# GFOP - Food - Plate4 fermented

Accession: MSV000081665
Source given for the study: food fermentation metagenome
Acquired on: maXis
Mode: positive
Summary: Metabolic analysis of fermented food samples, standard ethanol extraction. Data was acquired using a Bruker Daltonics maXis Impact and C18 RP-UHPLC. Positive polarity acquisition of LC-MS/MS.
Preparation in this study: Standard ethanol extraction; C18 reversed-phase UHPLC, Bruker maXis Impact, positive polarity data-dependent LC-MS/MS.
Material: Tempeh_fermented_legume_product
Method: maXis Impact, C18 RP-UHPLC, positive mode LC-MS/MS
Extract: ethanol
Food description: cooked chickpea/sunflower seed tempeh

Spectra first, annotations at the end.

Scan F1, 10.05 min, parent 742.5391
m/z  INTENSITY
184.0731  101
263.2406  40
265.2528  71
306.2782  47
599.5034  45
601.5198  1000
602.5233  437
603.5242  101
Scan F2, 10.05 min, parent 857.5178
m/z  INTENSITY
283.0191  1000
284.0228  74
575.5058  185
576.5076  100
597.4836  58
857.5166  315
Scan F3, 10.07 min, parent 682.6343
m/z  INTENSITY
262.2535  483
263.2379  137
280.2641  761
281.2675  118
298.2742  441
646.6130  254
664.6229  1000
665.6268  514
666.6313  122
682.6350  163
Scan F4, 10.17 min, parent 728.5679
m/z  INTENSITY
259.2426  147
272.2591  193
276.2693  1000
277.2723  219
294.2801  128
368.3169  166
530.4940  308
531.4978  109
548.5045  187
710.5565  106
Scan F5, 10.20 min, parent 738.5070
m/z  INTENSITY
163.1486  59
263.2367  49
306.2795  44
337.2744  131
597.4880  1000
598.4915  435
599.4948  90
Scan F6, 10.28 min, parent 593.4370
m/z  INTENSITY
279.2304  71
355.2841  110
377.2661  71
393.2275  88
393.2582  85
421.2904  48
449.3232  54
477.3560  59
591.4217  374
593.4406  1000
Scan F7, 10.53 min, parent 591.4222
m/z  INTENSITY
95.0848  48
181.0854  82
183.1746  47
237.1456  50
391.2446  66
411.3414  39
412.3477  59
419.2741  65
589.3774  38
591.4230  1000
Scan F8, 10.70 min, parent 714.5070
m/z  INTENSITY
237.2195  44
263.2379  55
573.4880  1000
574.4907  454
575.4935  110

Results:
F1 (742.5391): The ion is C41H77NO8P+.
Peaks:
601.5198 C39H69O4+
599.5034 C39H67O4+
306.2782 C20H36NO+
265.2528 C18H33O+
184.0731 C5H15NO4P+
F2 (857.5178): C43H79NaO13P+; most likely C43H79O13P as [M+Na]+. No structure assigned.
Peaks:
857.5166 precursor
575.5058 C37H67O4+
283.0191 C6H13NaO9P+
F3 (682.6343): C42H84NO5+; most likely C42H83NO5 as [M+H]+. No structure assigned. Estimated probability 0.99.
Peaks:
682.6350 precursor
664.6229 C42H82NO4+
646.6130 C42H80NO3+
298.2742 C18H36NO2+
280.2641 C18H34NO+
263.2379 C18H31O+
262.2535 C18H32N+
F4 (728.5679): Lipid HexCer 35:2;O3 (C41H77NO9, [M+H]+); chains and positions are not fixed. Estimated probability 0.96.
Peaks:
710.5565 C41H76NO8+
548.5045 C35H66NO3+
530.4940 C35H64NO2+
368.3169 C22H42NO3+
294.2801 C19H36NO+
276.2693 C19H34N+
272.2591 C16H34NO2+
259.2426 C19H31+
F5 (738.5070): Fragments are those of a phosphatidylethanolamine. Mass fits PE 36:5, C41H72NO8P, as [M+H]+.
Peaks:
597.4880 C39H65O4+
337.2744 C21H37O3+
306.2795 C20H36NO+
263.2367 C18H31O+
163.1486 C12H19+
F6 (593.4370): Unknown.
F7 (591.4222): Unknown.
F8 (714.5070): Fragments are those of a phosphatidylethanolamine. Mass fits PE 34:3, C39H72NO8P, as [M+H]+.
Peaks:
573.4880 C37H65O4+
263.2379 C18H31O+
